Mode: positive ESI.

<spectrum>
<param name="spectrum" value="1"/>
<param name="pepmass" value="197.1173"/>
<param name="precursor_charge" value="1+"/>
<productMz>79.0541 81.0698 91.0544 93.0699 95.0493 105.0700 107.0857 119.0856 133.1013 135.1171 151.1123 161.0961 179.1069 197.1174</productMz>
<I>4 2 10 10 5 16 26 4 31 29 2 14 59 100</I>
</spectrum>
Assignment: [M+H]+, C11H16O3, CC1(C)CC(O)CC2(C)OC(=O)C=C12, Loliolide [level 2]. Observed at 13.4 min.
Fragment ions: 197.1174: precursor | 179.1069: C11H15O2+ (H2O lost) | 161.0961: C11H13O+ (2 H2O lost) | 151.1123: C10H15O+ (CH2O2 lost) | 135.1171: C10H15+ (CH2O3 lost) | 133.1013: C10H13+ (CH2O2 + H2O lost) | 119.0856: C9H11+ (C2H6O3 lost) | 107.0857: C8H11+ (C3H6O3 lost) | 105.0700: C8H9+ (C3H8O3 lost) | 95.0493: C6H7O+ | 93.0699: C7H9+ | 91.0544: C7H7+ | 81.0698: C6H9+ | 79.0541: C6H7+

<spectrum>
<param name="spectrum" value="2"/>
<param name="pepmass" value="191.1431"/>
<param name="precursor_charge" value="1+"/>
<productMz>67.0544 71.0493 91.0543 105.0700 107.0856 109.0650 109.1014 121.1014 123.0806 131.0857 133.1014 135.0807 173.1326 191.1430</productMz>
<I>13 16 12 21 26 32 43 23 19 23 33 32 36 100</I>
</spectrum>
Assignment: Composition C13H19O+; not identified further. Observed at 16.0 min.
Candidates for C13H18O [M+H]+, with the chance of each: 4-(2,6,6-trimethylcyclohex-2-en-1-ylidene)but-3-en-2-one, CC(=O)C=C=C1C(C)=CCCC1(C)C (23%) | 4-(6,6-dimethyl-2-bicyclo[3.1.1]hept-2-enyl)but-3-en-2-one, CC(=O)C=CC1=CCC2CC1C2(C)C (8%) | other (69%)
Fragment ions: 191.1430: precursor | 173.1326: C13H17+ (H2O lost) | 135.0807: C9H11O+ (C4H8 lost) | 133.1014: C10H13+ (C3H6O lost) | 131.0857: C10H11+ (C3H8O lost) | 123.0806: C8H11O+ (C5H8 lost) | 121.1014: C9H13+ (C4H6O lost) | 109.1014: C8H13+ (C5H6O lost) | 109.0650: C7H9O+ (C6H10 lost) | 107.0856: C8H11+ (C5H8O lost) | 105.0700: C8H9+ (C5H10O lost) | 91.0543: C7H7+ | 71.0493: C4H7O+ | 67.0544: C5H7+

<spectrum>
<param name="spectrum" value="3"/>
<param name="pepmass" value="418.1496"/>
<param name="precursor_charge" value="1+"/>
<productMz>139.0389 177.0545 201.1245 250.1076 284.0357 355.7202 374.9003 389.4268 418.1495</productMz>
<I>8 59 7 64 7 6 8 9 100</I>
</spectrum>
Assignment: CCN1C(=O)CCC1c1c(O)cc(O)c2c1OC(c1cc(O)c(O)c(O)c1)C(O)C2 or a close isomer (C21H23NO8, [M+H]+). Class: Flavonoids. Observed at 7.7 min.
Candidates for C21H23NO8 [M+H]+, with the chance of each: CCN1C(=O)CCC1c1c(O)cc(O)c2c1OC(c1cc(O)c(O)c(O)c1)C(O)C2 (22%) | other (78%)
Fragment ions: 418.1495: precursor | 250.1076: C13H16NO4+ | 177.0545: C10H9O3+ | 139.0389: C7H7O3+

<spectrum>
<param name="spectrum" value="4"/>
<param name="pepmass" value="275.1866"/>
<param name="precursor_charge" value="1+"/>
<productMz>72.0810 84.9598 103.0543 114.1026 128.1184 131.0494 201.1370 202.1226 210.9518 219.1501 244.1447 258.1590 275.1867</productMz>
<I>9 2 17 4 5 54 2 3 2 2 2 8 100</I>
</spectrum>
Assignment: C15H23N4O+; most likely C15H22N4O as [M+H]+. No structure assigned. Observed at 8.8 min.
Candidates for C15H22N4O [M+H]+, with the chance of each: CNC(=N)NCCCCNC(=O)C=Cc1ccccc1 (in silico) (18%) | other (82%)
Fragment ions: 275.1867: precursor | 202.1226: C13H16NO+ (C2H7N3 lost) | 131.0494: C9H7O+ | 128.1184: C6H14N3+ | 114.1026: C5H12N3+ | 103.0543: C8H7+ | 72.0810: C4H10N+

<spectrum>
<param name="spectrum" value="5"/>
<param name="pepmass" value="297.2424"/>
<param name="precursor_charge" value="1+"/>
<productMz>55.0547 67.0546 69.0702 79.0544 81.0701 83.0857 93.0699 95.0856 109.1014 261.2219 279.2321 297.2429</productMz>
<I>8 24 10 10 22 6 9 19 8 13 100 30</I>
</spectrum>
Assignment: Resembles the [M+H-2H2O]+ spectrum of FA 18:2;O3 (m/z 293.2111); the precursor differs by +H4. (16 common, 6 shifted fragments) Ion formula C18H33O3+. The formula is firmer than the structure. Observed at 16.2 min.
Fragment ions: 297.2429: precursor | 279.2321: C18H31O2+ (H2O lost) | 261.2219: C18H29O+ (2 H2O lost) | 109.1014: C8H13+ | 95.0856: C7H11+ | 93.0699: C7H9+ | 83.0857: C6H11+ | 81.0701: C6H9+ | 79.0544: C6H7+ | 69.0702: C5H9+ | 67.0546: C5H7+ | 55.0547: C4H7+

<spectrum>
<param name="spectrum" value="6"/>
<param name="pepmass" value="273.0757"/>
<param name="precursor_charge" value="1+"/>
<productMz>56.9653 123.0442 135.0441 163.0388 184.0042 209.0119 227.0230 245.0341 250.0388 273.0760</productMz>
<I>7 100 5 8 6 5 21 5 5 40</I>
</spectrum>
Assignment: Composition C15H13O5+; not identified further. Observed at 7.9 min.
Fragment ions: 273.0760: precursor | 163.0388: C9H7O3+ | 135.0441: C8H7O2+ | 123.0442: C7H7O2+

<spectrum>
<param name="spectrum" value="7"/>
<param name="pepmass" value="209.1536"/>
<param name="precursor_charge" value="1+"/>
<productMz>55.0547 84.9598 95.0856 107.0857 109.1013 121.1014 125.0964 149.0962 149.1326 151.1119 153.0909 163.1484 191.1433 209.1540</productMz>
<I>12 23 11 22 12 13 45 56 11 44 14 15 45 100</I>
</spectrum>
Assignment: Composition C13H21O2+; not identified further. Observed at 10.9 min.
Candidates for C13H20O2 [M+H]+, with the chance of each: CC(=O)C=CC12OC1(C)CCCC2(C)C (19%) | Theaspirone, CC1=CC(=O)CC(C)(C)C12CCC(C)O2 (3%) | other (78%)
Fragment ions: 209.1540: precursor | 191.1433: C13H19O+ (H2O lost) | 163.1484: C12H19+ (CH2O2 lost) | 153.0909: C9H13O2+ (C4H8 lost) | 151.1119: C10H15O+ (C3H6O lost) | 149.1326: C11H17+ (C2H4O2 lost) | 149.0962: C10H13O+ (C3H8O lost) | 125.0964: C8H13O+ (C5H8O lost) | 121.1014: C9H13+ (C4H8O2 lost) | 109.1013: C8H13+ | 107.0857: C8H11+ | 95.0856: C7H11+ | 55.0547: C4H7+

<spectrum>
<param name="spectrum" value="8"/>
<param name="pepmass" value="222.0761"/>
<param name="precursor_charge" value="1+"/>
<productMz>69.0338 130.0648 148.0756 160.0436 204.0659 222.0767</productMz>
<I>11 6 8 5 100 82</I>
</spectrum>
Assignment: C11H12NO4+; most likely C11H11NO4 as [M+H]+. No structure assigned. Observed at 8.1 min.
Candidates for C11H11NO4 [M+H]+, with the chance of each: 2-hydroxy-5-(2-methylprop-2-enoylamino)benzoic acid, C=C(C)C(=O)Nc1ccc(O)c(C(=O)O)c1 (16%) | O=C1CCCNc2cc(C(=O)O)ccc2O1 (5%) | 5-[[(E)-but-2-enoyl]amino]-2-hydroxybenzoic acid, CC=CC(=O)Nc1ccc(O)c(C(=O)O)c1 (4%) | other (75%)
Fragment ions: 222.0767: precursor | 204.0659: C11H10NO3+ (H2O lost) | 148.0756: C9H10NO+ (C2H2O3 lost) | 130.0648: C9H8N+ (C2H4O4 lost) | 69.0338: C4H5O+

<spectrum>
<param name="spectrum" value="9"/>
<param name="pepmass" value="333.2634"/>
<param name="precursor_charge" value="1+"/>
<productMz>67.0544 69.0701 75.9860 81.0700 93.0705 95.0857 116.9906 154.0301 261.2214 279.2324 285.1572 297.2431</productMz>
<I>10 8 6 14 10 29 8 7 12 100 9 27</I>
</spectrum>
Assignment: C18H37O5+; most likely C18H36O5 as [M+H]+. No structure assigned. Observed at 16.2 min.
Fragment ions: 297.2431: C18H33O3+ (2 H2O lost) | 279.2324: C18H31O2+ (3 H2O lost) | 261.2214: C18H29O+ (H8O4 lost) | 95.0857: C7H11+ | 93.0705: C7H9+ | 81.0700: C6H9+ | 69.0701: C5H9+ | 67.0544: C5H7+

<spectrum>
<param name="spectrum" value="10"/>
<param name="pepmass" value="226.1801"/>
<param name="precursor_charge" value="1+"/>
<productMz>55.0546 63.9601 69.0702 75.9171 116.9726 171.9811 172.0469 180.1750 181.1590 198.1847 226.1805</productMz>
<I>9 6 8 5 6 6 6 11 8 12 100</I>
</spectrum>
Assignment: Composition C13H24NO2+; not identified further. Observed at 16.3 min.
Fragment ions: 226.1805: precursor | 198.1847: C12H24NO+ (CO lost) | 181.1590: C12H21O+ (CH3NO lost) | 180.1750: C12H22N+ (CH2O2 lost) | 69.0702: C5H9+ | 55.0546: C4H7+

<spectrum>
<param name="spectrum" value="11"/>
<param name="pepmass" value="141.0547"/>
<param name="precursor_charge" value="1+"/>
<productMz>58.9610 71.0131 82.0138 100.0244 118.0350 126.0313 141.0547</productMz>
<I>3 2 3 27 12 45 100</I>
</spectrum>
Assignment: Composition C7H9O3+; not identified further. Class: Pyrans. Observed at 6.4 min.
Fragment ions: 141.0547: precursor | 126.0313: C6H6O3+• | 71.0131: C3H3O2+ (C4H6O lost)

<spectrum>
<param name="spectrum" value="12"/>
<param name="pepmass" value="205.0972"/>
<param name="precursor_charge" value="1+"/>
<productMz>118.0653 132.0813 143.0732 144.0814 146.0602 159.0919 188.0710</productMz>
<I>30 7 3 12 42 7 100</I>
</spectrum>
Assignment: Putatively Tryptophan (C11H12N2O2, [M+H]+): NC(Cc1c[nH]c2ccccc12)C(=O)O The isomer O=C(O)CNCc1c[nH]c2ccccc12 fits about as well. Observed at 5.7 min.
Fragment ions: 188.0710: C11H10NO2+ (NH3 lost) | 159.0919: C10H11N2+ (CH2O2 lost) | 146.0602: C9H8NO+ (C2H5NO lost) | 144.0814: C10H10N+ (CH3NO2 lost) | 132.0813: C9H10N+ (C2H3NO2 lost) | 118.0653: C8H8N+ (C3H5NO2 lost)

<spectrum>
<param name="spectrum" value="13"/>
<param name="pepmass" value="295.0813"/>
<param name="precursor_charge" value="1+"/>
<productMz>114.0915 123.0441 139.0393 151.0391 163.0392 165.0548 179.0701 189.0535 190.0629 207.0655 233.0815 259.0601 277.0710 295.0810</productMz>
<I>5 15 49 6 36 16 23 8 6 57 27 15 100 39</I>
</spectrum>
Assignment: C14H15O7+; most likely C14H14O7 as [M+H]+. No structure assigned. Observed at 7.0 min.
Fragment ions: 295.0810: precursor | 277.0710: C14H13O6+ (H2O lost) | 259.0601: C14H11O5+ (2 H2O lost) | 233.0815: C13H13O4+ (CH2O3 lost) | 207.0655: C11H11O4+ (C3H4O3 lost) | 179.0701: C10H11O3+ | 165.0548: C9H9O3+ | 163.0392: C9H7O3+ | 151.0391: C8H7O3+ | 139.0393: C7H7O3+ | 123.0441: C7H7O2+

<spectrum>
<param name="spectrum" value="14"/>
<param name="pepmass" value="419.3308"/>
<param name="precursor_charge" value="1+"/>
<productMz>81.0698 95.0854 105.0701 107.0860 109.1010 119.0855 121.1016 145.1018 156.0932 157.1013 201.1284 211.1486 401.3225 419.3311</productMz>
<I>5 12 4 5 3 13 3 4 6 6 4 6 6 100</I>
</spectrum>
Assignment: Composition C30H43O+; not identified further. Observed at 16.7 min.
Fragment ions: 419.3311: precursor | 211.1486: C16H19+ | 201.1284: C14H17O+ | 157.1013: C12H13+ | 156.0932: C12H12+• | 145.1018: C11H13+ | 121.1016: C9H13+ | 119.0855: C9H11+ | 109.1010: C8H13+ | 107.0860: C8H11+ | 105.0701: C8H9+ | 95.0854: C7H11+ | 81.0698: C6H9+

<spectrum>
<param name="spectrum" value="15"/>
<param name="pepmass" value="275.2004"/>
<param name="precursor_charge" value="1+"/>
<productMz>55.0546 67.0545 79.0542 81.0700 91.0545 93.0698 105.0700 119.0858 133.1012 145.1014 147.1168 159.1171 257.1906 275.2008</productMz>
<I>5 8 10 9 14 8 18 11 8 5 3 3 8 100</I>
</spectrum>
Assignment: Composition C18H27O2+; not identified further. Observed at 16.2 min.
Fragment ions: 275.2008: precursor | 257.1906: C18H25O+ (H2O lost) | 159.1171: C12H15+ | 147.1168: C11H15+ | 145.1014: C11H13+ | 133.1012: C10H13+ | 119.0858: C9H11+ | 105.0700: C8H9+ | 93.0698: C7H9+ | 91.0545: C7H7+ | 81.0700: C6H9+ | 79.0542: C6H7+ | 67.0545: C5H7+ | 55.0546: C4H7+

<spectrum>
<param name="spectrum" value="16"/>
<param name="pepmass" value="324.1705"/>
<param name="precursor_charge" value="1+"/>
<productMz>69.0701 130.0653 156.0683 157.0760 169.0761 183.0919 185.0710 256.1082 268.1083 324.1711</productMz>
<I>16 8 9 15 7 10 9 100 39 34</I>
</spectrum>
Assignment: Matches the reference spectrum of neoechinulin A. Formula C19H21N3O2, ion [M+H]+, structure C=CC(C)(C)c1[nH]c2ccccc2c1C=C1NC(=O)C(C)NC1=O. Alternative with the same formula: C=CC(C)(C)c1[nH]c2ccccc2c1Cc1[nH]c(=O)c(C)nc1O. Observed at 16.3 min.
Fragment ions: 324.1711: precursor | 268.1083: C15H14N3O2+ (C4H8 lost) | 256.1082: C14H14N3O2+ (C5H8 lost) | 185.0710: C11H9N2O+ | 183.0919: C12H11N2+ | 169.0761: C11H9N2+ | 157.0760: C10H9N2+ | 130.0653: C9H8N+ | 69.0701: C5H9+

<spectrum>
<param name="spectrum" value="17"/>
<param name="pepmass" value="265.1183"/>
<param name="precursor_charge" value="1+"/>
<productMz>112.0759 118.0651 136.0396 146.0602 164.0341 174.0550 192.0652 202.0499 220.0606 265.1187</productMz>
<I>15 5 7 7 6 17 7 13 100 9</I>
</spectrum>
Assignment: C13H17N2O4+; most likely C13H16N2O4 as [M+H]+. No structure assigned. Observed at 5.8 min.
Fragment ions: 265.1187: precursor | 220.0606: C11H10NO4+ (C2H7N lost) | 202.0499: C11H8NO3+ (C2H9NO lost) | 192.0652: C10H10NO3+ (C3H7NO lost) | 174.0550: C10H8NO2+ (C3H9NO2 lost) | 164.0341: C8H6NO3+ | 146.0602: C9H8NO+ | 136.0396: C7H6NO2+ | 118.0651: C8H8N+ | 112.0759: C6H10NO+

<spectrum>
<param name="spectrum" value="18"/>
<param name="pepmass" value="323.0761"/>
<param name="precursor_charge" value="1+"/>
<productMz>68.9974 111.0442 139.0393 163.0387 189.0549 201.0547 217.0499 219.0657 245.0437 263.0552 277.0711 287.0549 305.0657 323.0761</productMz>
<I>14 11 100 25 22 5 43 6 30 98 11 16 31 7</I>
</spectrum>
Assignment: C15H15O8+; most likely C15H14O8 as [M+H]+. No structure assigned. Observed at 6.3 min.
Candidates for C15H14O8 [M+H]+, with the chance of each: O=C(O)CC1OC(=O)C=C1C1Oc2cc(O)cc(O)c2CC1O (21%) | O=C(O)CC12OC(=O)CC1OC1Cc3c(O)cc(O)cc3OC12 (10%) | O=C1C=C(C2Oc3cc(O)cc(O)c3CC2O)CC(C(=O)O)O1 (4%) | other (65%)
Fragment ions: 323.0761: precursor | 305.0657: C15H13O7+ (H2O lost) | 287.0549: C15H11O6+ (2 H2O lost) | 277.0711: C14H13O6+ (CH2O2 lost) | 263.0552: C13H11O6+ (C2H4O2 lost) | 219.0657: C12H11O4+ | 217.0499: C12H9O4+ | 201.0547: C12H9O3+ | 189.0549: C11H9O3+ | 163.0387: C9H7O3+ | 139.0393: C7H7O3+ | 111.0442: C6H7O2+ | 68.9974: C3HO2+

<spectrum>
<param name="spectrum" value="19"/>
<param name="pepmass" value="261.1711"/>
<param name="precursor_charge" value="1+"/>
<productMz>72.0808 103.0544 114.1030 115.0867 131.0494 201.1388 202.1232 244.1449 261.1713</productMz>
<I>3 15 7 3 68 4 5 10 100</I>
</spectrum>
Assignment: C14H21N4O+; most likely C14H20N4O as [M+H]+. No structure assigned. Observed at 11.8 min.
Candidates for C14H20N4O [M+H]+, with the chance of each: N-[4-(diaminomethylideneamino)butyl]-3-phenylprop-2-enamide, N=C(N)NCCCCNC(=O)C=Cc1ccccc1 (in silico) (23%) | other (77%)
Fragment ions: 261.1713: precursor | 244.1449: C14H18N3O+ (NH3 lost) | 202.1232: C13H16NO+ (CH5N3 lost) | 201.1388: C13H17N2+ (CH4N2O lost) | 131.0494: C9H7O+ | 115.0867: C5H11N2O+ | 114.1030: C5H12N3+ | 103.0544: C8H7+ | 72.0808: C4H10N+

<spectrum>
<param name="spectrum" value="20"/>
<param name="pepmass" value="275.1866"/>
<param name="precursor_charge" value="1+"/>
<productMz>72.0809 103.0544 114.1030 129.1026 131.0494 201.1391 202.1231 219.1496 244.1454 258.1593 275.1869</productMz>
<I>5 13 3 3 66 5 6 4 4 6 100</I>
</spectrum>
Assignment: C15H23N4O+; most likely C15H22N4O as [M+H]+. No structure assigned. Observed at 12.6 min.
Candidates for C15H22N4O [M+H]+, with the chance of each: CNC(=N)NCCCCNC(=O)C=Cc1ccccc1 (in silico) (18%) | other (82%)
Fragment ions: 275.1869: precursor | 244.1454: C14H18N3O+ (CH5N lost) | 219.1496: C13H19N2O+ (C2H4N2 lost) | 202.1231: C13H16NO+ (C2H7N3 lost) | 201.1391: C13H17N2+ (C2H6N2O lost) | 131.0494: C9H7O+ | 129.1026: C6H13N2O+ | 114.1030: C5H12N3+ | 103.0544: C8H7+ | 72.0809: C4H10N+

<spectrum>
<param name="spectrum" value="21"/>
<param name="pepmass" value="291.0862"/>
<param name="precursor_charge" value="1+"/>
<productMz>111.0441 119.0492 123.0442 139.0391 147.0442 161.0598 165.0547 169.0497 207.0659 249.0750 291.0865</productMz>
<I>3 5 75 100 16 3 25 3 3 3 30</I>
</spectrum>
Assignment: Level 2: epicatechin | C15H14O6 | [M+H]+ | Oc1cc(O)c2c(c1)OC(c1ccc(O)c(O)c1)C(O)C2 The spectrum does not separate it from 3`,4,4`,5,7-Pentahydroxyflavan (Oc1cc(O)c2c(c1)OC(c1ccc(O)c(O)c1)CC2O). Observed at 6.6 min.
Fragment ions: 291.0865: precursor | 207.0659: C11H11O4+ (C4H4O2 lost) | 169.0497: C8H9O4+ | 165.0547: C9H9O3+ | 161.0598: C10H9O2+ | 147.0442: C9H7O2+ | 139.0391: C7H7O3+ | 123.0442: C7H7O2+ | 119.0492: C8H7O+

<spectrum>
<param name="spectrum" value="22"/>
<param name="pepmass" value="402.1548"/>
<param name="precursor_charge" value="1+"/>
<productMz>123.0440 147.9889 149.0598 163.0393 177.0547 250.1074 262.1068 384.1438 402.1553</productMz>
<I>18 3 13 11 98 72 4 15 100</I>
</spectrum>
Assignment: C21H23NO7, [M+H]+: Puerins I-IV or an isomer (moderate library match). CCN1C(=O)CCC1c1c(O)cc(O)c2c1OC(c1ccc(O)c(O)c1)C(O)C2. Observed at 11.0 min.
Fragment ions: 402.1553: precursor | 384.1438: C21H22NO6+ (H2O lost) | 262.1068: C14H16NO4+ | 250.1074: C13H16NO4+ | 177.0547: C10H9O3+ | 163.0393: C9H7O3+ | 123.0440: C7H7O2+

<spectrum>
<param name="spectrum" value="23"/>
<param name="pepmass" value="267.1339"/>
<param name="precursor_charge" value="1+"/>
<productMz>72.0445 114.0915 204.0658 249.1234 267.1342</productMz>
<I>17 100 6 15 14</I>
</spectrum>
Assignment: C13H19N2O4+; most likely C13H18N2O4 as [M+H]+. No structure assigned. Observed at 5.7 min.
Fragment ions: 267.1342: precursor | 249.1234: C13H17N2O3+ (H2O lost) | 204.0658: C11H10NO3+ (C2H9NO lost) | 114.0915: C6H12NO+ | 72.0445: C3H6NO+

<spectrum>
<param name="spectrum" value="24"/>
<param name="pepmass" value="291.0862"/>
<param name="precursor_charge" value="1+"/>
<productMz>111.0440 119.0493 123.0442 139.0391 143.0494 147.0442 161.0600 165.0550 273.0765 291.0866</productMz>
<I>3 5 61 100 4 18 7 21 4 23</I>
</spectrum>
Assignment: [M+H]+ of epicatechin (C15H14O6); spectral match. Oc1cc(O)c2c(c1)OC(c1ccc(O)c(O)c1)C(O)C2 Ambiguous: 3`,4,4`,5,7-Pentahydroxyflavan (Oc1cc(O)c2c(c1)OC(c1ccc(O)c(O)c1)CC2O) fits too. Observed at 7.8 min.
Fragment ions: 291.0866: precursor | 273.0765: C15H13O5+ (H2O lost) | 165.0550: C9H9O3+ | 161.0600: C10H9O2+ | 147.0442: C9H7O2+ | 143.0494: C10H7O+ | 139.0391: C7H7O3+ | 123.0442: C7H7O2+ | 119.0493: C8H7O+ | 111.0440: C6H7O2+

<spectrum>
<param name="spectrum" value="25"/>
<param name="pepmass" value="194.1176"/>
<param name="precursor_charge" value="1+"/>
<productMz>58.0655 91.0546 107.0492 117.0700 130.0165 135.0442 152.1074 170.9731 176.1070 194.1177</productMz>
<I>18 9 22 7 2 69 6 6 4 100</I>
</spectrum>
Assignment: C11H16NO2+; most likely C11H16NO2 as [M]+. No structure assigned. Observed at 10.3 min.
Candidates for C11H16NO2 [M]+, with the chance of each: (4-carboxyphenyl)methyl-trimethylazanium, C[N+](C)(C)Cc1ccc(C(=O)O)cc1 (51%) | (3-carboxyphenyl)methyl-trimethylazanium, C[N+](C)(C)Cc1cccc(C(=O)O)c1 (6%) | other (43%)
Fragment ions: 194.1177: precursor | 176.1070: C11H14NO+ (H2O lost) | 152.1074: C9H14NO+ (C2H2O lost) | 135.0442: C8H7O2+ (C3H9N lost) | 117.0700: C9H9+ (C2H7NO2 lost) | 107.0492: C7H7O+ (C4H9NO lost) | 91.0546: C7H7+ | 58.0655: C3H8N+

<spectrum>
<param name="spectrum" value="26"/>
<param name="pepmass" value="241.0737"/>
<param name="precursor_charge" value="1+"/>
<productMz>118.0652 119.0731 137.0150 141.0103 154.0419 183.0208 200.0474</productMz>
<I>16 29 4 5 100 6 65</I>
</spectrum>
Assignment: Composition C11H14ClN2O2+; not identified further. Class: Carboxylic acids and derivatives. Observed at 6.7 min.
Fragment ions: 200.0474: C9H11ClNO2+ (C2H3N lost) | 183.0208: C9H8ClO2+ (C2H6N2 lost) | 154.0419: C8H9ClN+ (C3H5NO2 lost) | 141.0103: C7H6ClO+ | 119.0731: C8H9N+• | 118.0652: C8H8N+

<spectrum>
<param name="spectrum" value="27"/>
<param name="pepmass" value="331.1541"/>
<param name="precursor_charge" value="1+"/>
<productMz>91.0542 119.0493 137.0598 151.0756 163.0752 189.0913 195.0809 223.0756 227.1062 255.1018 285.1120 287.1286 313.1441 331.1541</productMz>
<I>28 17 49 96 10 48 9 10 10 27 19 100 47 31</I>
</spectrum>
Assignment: Composition C19H23O5+; not identified further. Observed at 13.0 min.
Candidates for C19H22O5 [M+H]+, with the chance of each: Tetrahydrosappanone A Trimethyl Ether, COc1ccc2c(c1)OCC(Cc1ccc(OC)c(OC)c1)C2O (8%) | COc1cc(C2Cc3cc(CCCO)cc(OC)c3O2)ccc1O (in silico) (7%) | Fragransol B, COc1cc(C2Oc3c(OC)cc(CCO)cc3C2C)ccc1O (4%) | other (81%)
Fragment ions: 331.1541: precursor | 313.1441: C19H21O4+ (H2O lost) | 287.1286: C17H19O4+ (C2H4O lost) | 285.1120: C17H17O4+ (C2H6O lost) | 255.1018: C16H15O3+ (C3H8O2 lost) | 227.1062: C15H15O2+ | 195.0809: C14H11O+ | 189.0913: C12H13O2+ | 163.0752: C10H11O2+ | 151.0756: C9H11O2+ | 137.0598: C8H9O2+ | 119.0493: C8H7O+ | 91.0542: C7H7+

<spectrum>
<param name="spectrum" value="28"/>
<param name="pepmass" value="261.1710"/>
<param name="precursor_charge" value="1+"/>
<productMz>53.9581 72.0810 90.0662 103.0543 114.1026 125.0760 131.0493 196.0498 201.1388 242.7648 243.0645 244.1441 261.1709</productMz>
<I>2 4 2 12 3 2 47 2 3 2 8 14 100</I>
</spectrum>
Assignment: C14H21N4O+; most likely C14H20N4O as [M+H]+. No structure assigned. Class: Cinnamic acids and derivatives. Observed at 8.0 min.
Candidates for C14H20N4O [M+H]+, with the chance of each: N-[4-(diaminomethylideneamino)butyl]-3-phenylprop-2-enamide, N=C(N)NCCCCNC(=O)C=Cc1ccccc1 (in silico) (23%) | other (77%)
Fragment ions: 261.1709: precursor | 244.1441: C14H18N3O+ (NH3 lost) | 201.1388: C13H17N2+ (CH4N2O lost) | 131.0493: C9H7O+ | 114.1026: C5H12N3+ | 103.0543: C8H7+ | 72.0810: C4H10N+

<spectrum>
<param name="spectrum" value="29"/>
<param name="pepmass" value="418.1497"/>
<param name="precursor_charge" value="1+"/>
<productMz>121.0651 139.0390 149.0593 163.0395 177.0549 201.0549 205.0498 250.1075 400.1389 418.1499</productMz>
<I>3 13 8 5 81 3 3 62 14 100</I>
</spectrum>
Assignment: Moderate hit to N-ethyl-2-pyrrolidinone substituted flavan-3-ols (three hydroxy groups on B-ring), CCN1C(=O)CCC1c1c(O)cc(O)c2c1OC(c1cc(O)c(O)c(O)c1)C(O)C2; C21H23NO8 as [M+H]+. The formula is firmer than the structure. Observed at 8.9 min.
Fragment ions: 418.1499: precursor | 250.1075: C13H16NO4+ | 205.0498: C11H9O4+ | 201.0549: C12H9O3+ | 177.0549: C10H9O3+ | 163.0395: C9H7O3+ | 139.0390: C7H7O3+

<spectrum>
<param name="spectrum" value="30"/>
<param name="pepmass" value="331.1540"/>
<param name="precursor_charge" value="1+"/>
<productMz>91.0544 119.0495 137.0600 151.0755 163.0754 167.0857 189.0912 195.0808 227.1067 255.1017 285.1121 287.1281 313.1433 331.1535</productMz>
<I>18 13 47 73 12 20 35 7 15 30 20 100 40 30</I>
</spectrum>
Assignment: Composition C19H23O5+; not identified further. Observed at 15.4 min.
Candidates for C19H22O5 [M+H]+, with the chance of each: Tetrahydrosappanone A Trimethyl Ether, COc1ccc2c(c1)OCC(Cc1ccc(OC)c(OC)c1)C2O (8%) | COc1cc(C2Cc3cc(CCCO)cc(OC)c3O2)ccc1O (in silico) (7%) | Fragransol B, COc1cc(C2Oc3c(OC)cc(CCO)cc3C2C)ccc1O (4%) | other (81%)
Fragment ions: 331.1535: precursor | 313.1433: C19H21O4+ (H2O lost) | 287.1281: C17H19O4+ (C2H4O lost) | 285.1121: C17H17O4+ (C2H6O lost) | 255.1017: C16H15O3+ (C3H8O2 lost) | 227.1067: C15H15O2+ | 195.0808: C14H11O+ | 189.0912: C12H13O2+ | 167.0857: C13H11+ | 163.0754: C10H11O2+ | 151.0755: C9H11O2+ | 137.0600: C8H9O2+ | 119.0495: C8H7O+ | 91.0544: C7H7+

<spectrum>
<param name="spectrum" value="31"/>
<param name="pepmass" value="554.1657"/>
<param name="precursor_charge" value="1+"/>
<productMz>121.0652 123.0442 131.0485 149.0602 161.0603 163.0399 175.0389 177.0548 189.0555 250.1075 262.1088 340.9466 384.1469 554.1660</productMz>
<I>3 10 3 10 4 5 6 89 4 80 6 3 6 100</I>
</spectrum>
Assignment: Tentative: Purines I-IV gallate (C28H27NO11, [M+H]+), CCN1C(=O)CCC1c1c(O)cc(O)c2c1OC(c1ccc(O)c(O)c1)C(OC(=O)c1cc(O)c(O)c(O)c1)C2, or a close isomer. Observed at 14.0 min.
Fragment ions: 554.1660: precursor | 250.1075: C13H16NO4+ | 189.0555: C11H9O3+ | 177.0548: C10H9O3+ | 123.0442: C7H7O2+

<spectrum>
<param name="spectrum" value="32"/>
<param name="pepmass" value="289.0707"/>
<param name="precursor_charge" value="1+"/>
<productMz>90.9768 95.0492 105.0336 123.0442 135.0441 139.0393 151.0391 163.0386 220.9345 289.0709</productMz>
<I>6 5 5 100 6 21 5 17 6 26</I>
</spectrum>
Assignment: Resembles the [M+H]+ spectrum of 3`,4,4`,5,7-Pentahydroxyflavan (Oc1cc(O)c2c(c1)OC(c1ccc(O)c(O)c1)CC2O, m/z 291.0863); the precursor differs by -H2. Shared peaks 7, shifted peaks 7. Formula C15H12O6, [M+H]+. The scaffold is a hypothesis. Observed at 7.9 min.
Fragment ions: 289.0709: precursor | 163.0386: C9H7O3+ | 151.0391: C8H7O3+ | 139.0393: C7H7O3+ | 135.0441: C8H7O2+ | 123.0442: C7H7O2+ | 95.0492: C6H7O+

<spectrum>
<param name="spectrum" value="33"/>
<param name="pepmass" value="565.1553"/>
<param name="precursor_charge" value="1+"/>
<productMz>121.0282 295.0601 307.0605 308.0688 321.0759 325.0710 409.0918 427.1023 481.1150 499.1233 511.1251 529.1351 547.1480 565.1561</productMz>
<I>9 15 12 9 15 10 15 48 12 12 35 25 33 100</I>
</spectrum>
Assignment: Isoschaftoside, O=c1cc(-c2ccc(O)cc2)oc2c(C3OC(CO)C(O)C(O)C3O)c(O)c(C3OCC(O)C(O)C3O)c(O)c12 or a close isomer (C26H28O14, [M+H]+). Observed at 9.5 min.
Candidates for C26H28O14 [M+H]+, with the chance of each: Schaftoside, O=c1cc(-c2ccc(O)cc2)oc2c(C3OCC(O)C(O)C3O)c(O)c(C3OC(CO)C(O)C(O)C3O)c(O)c12 (30%) | Isoschaftoside, O=c1cc(-c2ccc(O)cc2)oc2c(C3OC(CO)C(O)C(O)C3O)c(O)c(C3OCC(O)C(O)C3O)c(O)c12 (30%) | O=c1cc(-c2ccc(O)cc2)oc2c(C3OC(CO)C(O)C(O)C3O)c(O)c(C3OC(CO)C(O)C3O)c(O)c12 (4%) | Apigenin 6-C-glucoside 8-C-arabinoside, O=c1cc(-c2ccc(O)cc2)oc2c(C3OC(CO)C(O)C3O)c(O)c(C3OC(CO)C(O)C(O)C3O)c(O)c12 (3%) | other (33%)
Fragment ions: 565.1561: precursor | 529.1351: C26H25O12+ (2 H2O lost) | 511.1251: C26H23O11+ (3 H2O lost) | 499.1233: C25H23O11+ (CH6O3 lost) | 481.1150: C25H21O10+ (CH8O4 lost) | 427.1023: C22H19O9+ | 325.0710: C18H13O6+ | 321.0759: C19H13O5+ | 308.0688: C18H12O5+• | 307.0605: C18H11O5+ | 295.0601: C17H11O5+ | 121.0282: C7H5O2+

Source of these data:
Sample origin: Camellia sinensis
MS platform: Thermo Q-Exactive Focus
Sample metadata: material: dark tea leaves; time: 1 years storage; factory: Hunan Yiyang Tea Factory Co. Ltd; treatment: Fuzhuan brick tea
Study: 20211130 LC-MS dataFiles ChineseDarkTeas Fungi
